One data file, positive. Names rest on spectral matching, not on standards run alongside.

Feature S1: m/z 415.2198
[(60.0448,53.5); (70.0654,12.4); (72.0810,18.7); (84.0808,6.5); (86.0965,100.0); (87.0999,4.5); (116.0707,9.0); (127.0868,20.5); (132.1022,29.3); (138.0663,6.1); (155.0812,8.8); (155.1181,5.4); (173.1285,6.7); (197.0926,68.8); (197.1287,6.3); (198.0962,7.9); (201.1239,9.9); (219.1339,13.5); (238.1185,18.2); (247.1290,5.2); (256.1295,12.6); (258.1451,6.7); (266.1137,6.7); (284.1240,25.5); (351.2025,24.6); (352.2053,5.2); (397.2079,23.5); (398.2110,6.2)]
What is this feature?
Ion C18H31N4O7+, likely [M+H]+ of C18H30N4O7; structure open. Confidence 0.91. It comes off at 156 s.
Peak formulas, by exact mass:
  397.2079 C18H29N4O6+ loss of H2O
  351.2025 C17H27N4O4+ loss of CH2O2 + H2O
  284.1240 C12H18N3O5+
  266.1137 C12H16N3O4+
  258.1451 C11H20N3O4+
  256.1295 C11H18N3O4+
  247.1290 C10H19N2O5+
  238.1185 C11H16N3O3+
  219.1339 C9H19N2O4+
  201.1239 C9H17N2O3+
  197.1287 C10H17N2O2+
  197.0926 C9H13N2O3+
  173.1285 C8H17N2O2+
  155.1181 C8H15N2O+
  155.0812 C7H11N2O2+
  138.0663 C6H8N3O+
  132.1022 C6H14NO2+
  127.0868 C6H11N2O+
  116.0707 C5H10NO2+
  86.0965 C5H12N+
  84.0808 C5H10N+
  72.0810 C4H10N+
  70.0654 C4H8N+
  60.0448 C2H6NO+

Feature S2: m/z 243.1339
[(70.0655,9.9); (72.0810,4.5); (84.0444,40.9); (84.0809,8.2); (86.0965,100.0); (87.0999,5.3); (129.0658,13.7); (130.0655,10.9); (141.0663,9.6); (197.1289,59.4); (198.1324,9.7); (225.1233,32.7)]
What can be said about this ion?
Ion C11H19N2O4+, likely [M+H]+ of C11H18N2O4; structure open. Class: Carboxylic acids and derivatives. Confidence 0.82. It comes off at 115 s.
Candidates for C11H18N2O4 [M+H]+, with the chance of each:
  3-(5-butan-2-yl-3,6-dioxopiperazin-2-yl)propanoic acid, CCC(C)C1NC(=O)C(CCC(=O)O)NC1=O, p=0.07
  PyroglutamylIsoleucine, CCC(C)C(NC(=O)C1CCC(=O)N1)C(=O)O, p=0.06
  Pyroglutamylleucine, CC(C)CC(NC(=O)C1CCC(=O)N1)C(=O)O, p=0.05
  none of these, p=0.82
Peak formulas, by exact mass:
  225.1233 C11H17N2O3+ loss of H2O
  197.1289 C10H17N2O2+ loss of CH2O2
  141.0663 C6H9N2O2+
  130.0655 C9H8N+
  129.0658 C5H9N2O2+
  86.0965 C5H12N+
  84.0809 C5H10N+
  84.0444 C4H6NO+
  72.0810 C4H10N+
  70.0655 C4H8N+

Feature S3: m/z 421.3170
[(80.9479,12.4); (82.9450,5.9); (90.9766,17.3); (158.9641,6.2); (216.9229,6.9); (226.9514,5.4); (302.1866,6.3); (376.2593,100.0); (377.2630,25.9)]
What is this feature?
No annotation. It comes off at 278 s.

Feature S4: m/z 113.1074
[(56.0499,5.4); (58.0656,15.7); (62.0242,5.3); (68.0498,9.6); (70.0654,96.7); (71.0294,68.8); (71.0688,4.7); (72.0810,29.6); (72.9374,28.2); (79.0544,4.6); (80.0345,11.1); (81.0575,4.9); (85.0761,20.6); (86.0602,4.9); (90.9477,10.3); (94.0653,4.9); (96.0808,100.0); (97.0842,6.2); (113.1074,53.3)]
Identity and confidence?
Ion C6H13N2+, likely [M+H]+ of C6H12N2; structure open. Confidence 0.90. It comes off at 203 s.
Peak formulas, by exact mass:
  113.1074 precursor
  96.0808 C6H10N+ loss of NH3
  85.0761 C4H9N2+ loss of C2H4
  72.0810 C4H10N+ loss of C2H3N
  70.0654 C4H8N+ loss of C2H5N
  68.0498 C4H6N+ loss of C2H7N
  58.0656 C3H8N+ loss of C3H5N
  56.0499 C3H6N+ loss of C3H7N

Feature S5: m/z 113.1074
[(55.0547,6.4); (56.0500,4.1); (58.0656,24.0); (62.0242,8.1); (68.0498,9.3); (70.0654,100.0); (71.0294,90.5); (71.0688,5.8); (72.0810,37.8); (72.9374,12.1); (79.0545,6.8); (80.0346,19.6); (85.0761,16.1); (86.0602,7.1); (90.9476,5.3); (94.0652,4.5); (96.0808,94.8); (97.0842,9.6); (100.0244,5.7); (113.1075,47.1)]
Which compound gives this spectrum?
Ion formula C6H13N2+; adduct and structure open. Confidence 1.00. It comes off at 255 s.
Peak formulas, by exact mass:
  113.1075 precursor
  96.0808 C6H10N+ loss of NH3
  85.0761 C4H9N2+ loss of C2H4
  72.0810 C4H10N+ loss of C2H3N
  70.0654 C4H8N+ loss of C2H5N
  68.0498 C4H6N+ loss of C2H7N
  58.0656 C3H8N+ loss of C3H5N
  56.0500 C3H6N+ loss of C3H7N
  55.0547 C4H7+ loss of C2H6N2

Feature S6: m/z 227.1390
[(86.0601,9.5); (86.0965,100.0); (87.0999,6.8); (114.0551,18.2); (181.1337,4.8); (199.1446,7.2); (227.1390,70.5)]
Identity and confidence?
Ion C11H19N2O3+, likely [M+H]+ of C11H18N2O3; structure open. Class: Carboxylic acids and derivatives. Confidence 0.96. It comes off at 112 s.
Candidates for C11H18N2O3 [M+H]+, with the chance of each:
  CCC(C)C1NC(=O)C2C(O)CCN2C1=O, p=0.06
  CCC(C)C1NC(=O)C2CC(O)CN2C1=O, p=0.05
  cyclo(L-Leu-L-4-Hyp), CC(C)CC1NC(=O)C2CC(O)CN2C1=O, p=0.05
  CC(C)CC1NC(=O)C2C(O)CCN2C1=O, p=0.04
  CCC(C)C1NC(=O)C2CCC(O)N2C1=O, p=0.03
  none of these, p=0.77
Peak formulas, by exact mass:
  227.1390 precursor
  199.1446 C10H19N2O2+ loss of CO
  181.1337 C10H17N2O+ loss of CH2O2
  114.0551 C5H8NO2+
  86.0965 C5H12N+
  86.0601 C4H8NO+

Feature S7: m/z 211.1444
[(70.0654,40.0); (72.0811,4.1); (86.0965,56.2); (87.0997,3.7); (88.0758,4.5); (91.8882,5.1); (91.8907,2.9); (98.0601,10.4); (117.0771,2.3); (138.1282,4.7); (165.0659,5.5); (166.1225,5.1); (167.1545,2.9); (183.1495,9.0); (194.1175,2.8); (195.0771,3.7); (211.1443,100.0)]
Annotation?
[M+H]+ of C11H18N2O2. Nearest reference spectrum Cyclo(proline-leucine), CC(C)CC1N=C(O)C2CCCN2C1=O; the fit is partial, so an isomer is as likely. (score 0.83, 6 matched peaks). It comes off at 165 s.
Peak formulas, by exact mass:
  211.1443 precursor
  194.1175 C11H16NO2+ loss of NH3
  183.1495 C10H19N2O+ loss of CO
  138.1282 C9H16N+ loss of C2H3NO2
  98.0601 C5H8NO+
  86.0965 C5H12N+
  70.0654 C4H8N+

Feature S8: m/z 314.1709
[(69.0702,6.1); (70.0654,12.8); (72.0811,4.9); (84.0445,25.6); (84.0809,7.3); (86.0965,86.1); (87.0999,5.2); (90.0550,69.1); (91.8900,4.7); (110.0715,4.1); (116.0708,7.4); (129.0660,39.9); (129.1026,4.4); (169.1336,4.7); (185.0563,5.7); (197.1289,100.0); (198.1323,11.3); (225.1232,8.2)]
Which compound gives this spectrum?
Ion formula C14H24N3O5+; adduct and structure open. Confidence 1.00. It comes off at 121 s.
Peak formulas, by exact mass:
  225.1232 C11H17N2O3+ loss of C3H7NO2
  197.1289 C10H17N2O2+
  185.0563 C7H9N2O4+
  169.1336 C9H17N2O+
  129.1026 C6H13N2O+
  129.0660 C5H9N2O2+
  116.0708 C5H10NO2+
  110.0715 C5H8N3+
  90.0550 C3H8NO2+
  86.0965 C5H12N+
  84.0809 C5H10N+
  84.0445 C4H6NO+
  72.0811 C4H10N+
  70.0654 C4H8N+
  69.0702 C5H9+

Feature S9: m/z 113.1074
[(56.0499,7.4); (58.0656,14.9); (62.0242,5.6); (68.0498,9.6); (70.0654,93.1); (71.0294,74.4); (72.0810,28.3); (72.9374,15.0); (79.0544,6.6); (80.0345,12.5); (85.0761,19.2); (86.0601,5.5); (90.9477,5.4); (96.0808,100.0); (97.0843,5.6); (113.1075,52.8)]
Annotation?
Ion C6H13N2+, likely [M+H]+ of C6H12N2; structure open. Confidence 0.90. It comes off at 225 s.
Peak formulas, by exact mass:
  113.1075 precursor
  96.0808 C6H10N+ loss of NH3
  85.0761 C4H9N2+ loss of C2H4
  72.0810 C4H10N+ loss of C2H3N
  70.0654 C4H8N+ loss of C2H5N
  68.0498 C4H6N+ loss of C2H7N
  58.0656 C3H8N+ loss of C3H5N
  56.0499 C3H6N+ loss of C3H7N

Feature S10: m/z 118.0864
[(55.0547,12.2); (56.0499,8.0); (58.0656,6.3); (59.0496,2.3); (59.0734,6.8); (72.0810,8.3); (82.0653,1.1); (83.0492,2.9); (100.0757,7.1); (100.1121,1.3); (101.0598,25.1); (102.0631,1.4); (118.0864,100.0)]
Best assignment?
Tentative: 5-aminopentanoate (C5H11NO2, [M+H]+), NCCCCC(=O)O, or a close isomer. Ambiguous: 3-Amino-2,2-dimethylpropanoic acid (CC(C)(CN)C(=O)O) fits too. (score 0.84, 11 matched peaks). It comes off at 119 s.
Peak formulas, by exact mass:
  118.0864 precursor
  101.0598 C5H9O2+ loss of NH3
  100.0757 C5H10NO+ loss of H2O
  83.0492 C5H7O+ loss of H2O + NH3
  82.0653 C5H8N+ loss of 2 H2O
  72.0810 C4H10N+ loss of CH2O2
  59.0496 C3H7O+ loss of C2H5NO
  58.0656 C3H8N+ loss of C2H4O2
  56.0499 C3H6N+ loss of C2H6O2
  55.0547 C4H7+ loss of CH5NO2

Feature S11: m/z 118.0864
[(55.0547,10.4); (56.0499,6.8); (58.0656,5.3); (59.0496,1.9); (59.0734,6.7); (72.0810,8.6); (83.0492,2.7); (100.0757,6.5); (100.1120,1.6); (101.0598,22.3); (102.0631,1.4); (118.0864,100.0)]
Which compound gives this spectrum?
C5H11NO2, [M+H]+: 5-aminopentanoate or an isomer (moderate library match). NCCCCC(=O)O The spectrum does not separate it from 3-Amino-2,2-dimethylpropanoic acid (CC(C)(CN)C(=O)O). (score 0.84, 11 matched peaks). It comes off at 130 s.
Peak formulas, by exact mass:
  118.0864 precursor
  101.0598 C5H9O2+ loss of NH3
  100.0757 C5H10NO+ loss of H2O
  83.0492 C5H7O+ loss of H2O + NH3
  72.0810 C4H10N+ loss of CH2O2
  59.0496 C3H7O+ loss of C2H5NO
  58.0656 C3H8N+ loss of C2H4O2
  56.0499 C3H6N+ loss of C2H6O2
  55.0547 C4H7+ loss of CH5NO2

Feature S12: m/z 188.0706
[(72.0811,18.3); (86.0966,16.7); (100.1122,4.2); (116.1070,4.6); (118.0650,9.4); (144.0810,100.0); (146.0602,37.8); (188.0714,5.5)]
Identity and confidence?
Ion formula C11H10NO2+; adduct and structure open. May be an in-source fragment. Confidence 1.00. It comes off at 182 s.
Peak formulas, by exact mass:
  188.0714 precursor
  146.0602 C9H8NO+ loss of C2H2O
  144.0810 C10H10N+ loss of CO2
  118.0650 C8H8N+ loss of C3H2O2

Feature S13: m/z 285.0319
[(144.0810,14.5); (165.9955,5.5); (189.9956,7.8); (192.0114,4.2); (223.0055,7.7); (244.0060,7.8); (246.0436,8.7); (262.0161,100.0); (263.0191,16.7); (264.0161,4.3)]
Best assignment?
No confident match or formula. It comes off at 209 s.

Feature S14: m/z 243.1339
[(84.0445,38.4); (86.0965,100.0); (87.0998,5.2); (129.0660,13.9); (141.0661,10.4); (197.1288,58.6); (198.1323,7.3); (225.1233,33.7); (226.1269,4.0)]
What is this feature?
Ion C11H19N2O4+, likely [M+H]+ of C11H18N2O4; structure open. Class: Carboxylic acids and derivatives. Confidence 0.84. It comes off at 126 s.
Candidates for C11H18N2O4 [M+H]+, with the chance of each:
  3-(5-butan-2-yl-3,6-dioxopiperazin-2-yl)propanoic acid, CCC(C)C1NC(=O)C(CCC(=O)O)NC1=O, p=0.07
  PyroglutamylIsoleucine, CCC(C)C(NC(=O)C1CCC(=O)N1)C(=O)O, p=0.06
  Pyroglutamylleucine, CC(C)CC(NC(=O)C1CCC(=O)N1)C(=O)O, p=0.05
  none of these, p=0.82
Peak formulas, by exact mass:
  225.1233 C11H17N2O3+ loss of H2O
  197.1288 C10H17N2O2+ loss of CH2O2
  141.0661 C6H9N2O2+
  129.0660 C5H9N2O2+
  86.0965 C5H12N+
  84.0445 C4H6NO+

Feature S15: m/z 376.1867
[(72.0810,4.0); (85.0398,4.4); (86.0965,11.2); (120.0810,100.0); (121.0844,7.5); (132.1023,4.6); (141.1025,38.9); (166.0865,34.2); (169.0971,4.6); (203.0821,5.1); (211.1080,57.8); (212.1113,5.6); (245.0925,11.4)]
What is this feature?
Ion C19H26N3O5+, likely [M+H]+ of C19H25N3O5; structure open. Class: Carboxylic acids and derivatives. Confidence 0.96. It comes off at 188 s.
Candidates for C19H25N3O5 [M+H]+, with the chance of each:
  CC(C)CC1NC(=O)C(CC(=O)NC(Cc2ccccc2)C(=O)O)NC1=O (in silico), p=0.22
  none of these, p=0.78
Peak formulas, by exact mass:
  245.0925 C13H13N2O3+
  211.1080 C10H15N2O3+
  203.0821 C11H11N2O2+
  169.0971 C8H13N2O2+
  166.0865 C9H12NO2+
  141.1025 C7H13N2O+
  132.1023 C6H14NO2+
  120.0810 C8H10N+
  86.0965 C5H12N+
  85.0398 C3H5N2O+
  72.0810 C4H10N+

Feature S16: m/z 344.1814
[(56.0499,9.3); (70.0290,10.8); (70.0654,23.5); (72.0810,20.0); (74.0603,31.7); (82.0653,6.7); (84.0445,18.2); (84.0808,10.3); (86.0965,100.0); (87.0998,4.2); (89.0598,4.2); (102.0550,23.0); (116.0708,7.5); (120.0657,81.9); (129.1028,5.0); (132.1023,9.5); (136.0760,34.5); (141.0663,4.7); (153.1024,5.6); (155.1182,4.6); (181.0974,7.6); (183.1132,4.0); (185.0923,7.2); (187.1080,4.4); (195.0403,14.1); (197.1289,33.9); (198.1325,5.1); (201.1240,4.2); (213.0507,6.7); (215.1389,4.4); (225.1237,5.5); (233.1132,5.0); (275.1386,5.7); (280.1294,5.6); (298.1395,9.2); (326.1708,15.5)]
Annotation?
Ion formula C15H26N3O6+; adduct and structure open. Confidence 1.00. It comes off at 122 s.
Peak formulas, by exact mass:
  326.1708 C15H24N3O5+ loss of H2O
  298.1395 C13H20N3O5+ loss of C2H6O
  280.1294 C13H18N3O4+ loss of C2H8O2
  233.1132 C9H17N2O5+
  225.1237 C11H17N2O3+
  215.1389 C10H19N2O3+
  213.0507 C8H9N2O5+
  201.1240 C9H17N2O3+
  197.1289 C10H17N2O2+
  187.1080 C8H15N2O3+
  185.0923 C8H13N2O3+
  183.1132 C9H15N2O2+
  181.0974 C9H13N2O2+
  155.1182 C8H15N2O+
  153.1024 C8H13N2O+
  141.0663 C6H9N2O2+
  136.0760 C8H10NO+
  132.1023 C6H14NO2+
  129.1028 C6H13N2O+
  120.0657 C4H10NO3+
  116.0708 C5H10NO2+
  102.0550 C4H8NO2+
  89.0598 C4H9O2+
  86.0965 C5H12N+
  84.0808 C5H10N+
  84.0445 C4H6NO+
  82.0653 C5H8N+
  74.0603 C3H8NO+
  72.0810 C4H10N+
  70.0654 C4H8N+
  70.0290 C3H4NO+
  56.0499 C3H6N+

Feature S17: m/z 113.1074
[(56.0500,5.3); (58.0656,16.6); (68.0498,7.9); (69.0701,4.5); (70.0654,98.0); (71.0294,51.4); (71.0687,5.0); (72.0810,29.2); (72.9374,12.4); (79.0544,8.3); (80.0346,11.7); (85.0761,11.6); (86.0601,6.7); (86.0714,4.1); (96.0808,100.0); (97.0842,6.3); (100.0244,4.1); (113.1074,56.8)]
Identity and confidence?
Ion C6H13N2+, likely [M+H]+ of C6H12N2; structure open. Confidence 0.90. It comes off at 235 s.
Peak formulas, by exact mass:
  113.1074 precursor
  96.0808 C6H10N+ loss of NH3
  85.0761 C4H9N2+ loss of C2H4
  72.0810 C4H10N+ loss of C2H3N
  70.0654 C4H8N+ loss of C2H5N
  69.0701 C5H9+ loss of CH4N2
  68.0498 C4H6N+ loss of C2H7N
  58.0656 C3H8N+ loss of C3H5N
  56.0500 C3H6N+ loss of C3H7N

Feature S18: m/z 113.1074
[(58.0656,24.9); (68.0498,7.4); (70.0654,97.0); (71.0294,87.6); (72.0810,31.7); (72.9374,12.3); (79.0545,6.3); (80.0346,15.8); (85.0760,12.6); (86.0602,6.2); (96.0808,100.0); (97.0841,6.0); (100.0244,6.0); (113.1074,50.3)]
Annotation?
Ion formula C6H13N2+; adduct and structure open. Confidence 1.00. It comes off at 245 s.
Peak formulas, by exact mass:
  113.1074 precursor
  96.0808 C6H10N+ loss of NH3
  85.0760 C4H9N2+ loss of C2H4
  72.0810 C4H10N+ loss of C2H3N
  70.0654 C4H8N+ loss of C2H5N
  68.0498 C4H6N+ loss of C2H7N
  58.0656 C3H8N+ loss of C3H5N

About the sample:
Sample origin: Clostridium sporogenes
Instrument: Q Exactive
Study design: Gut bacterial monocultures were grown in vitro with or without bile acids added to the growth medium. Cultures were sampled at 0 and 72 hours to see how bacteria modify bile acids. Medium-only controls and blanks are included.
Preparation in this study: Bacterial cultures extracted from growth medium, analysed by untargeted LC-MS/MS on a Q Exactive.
Time: 72 h
Treatment: no bile acids (control)
Material: bacterial culture
Strain: G000007625 | Clostridium sporogenes ATCC 15579
Title: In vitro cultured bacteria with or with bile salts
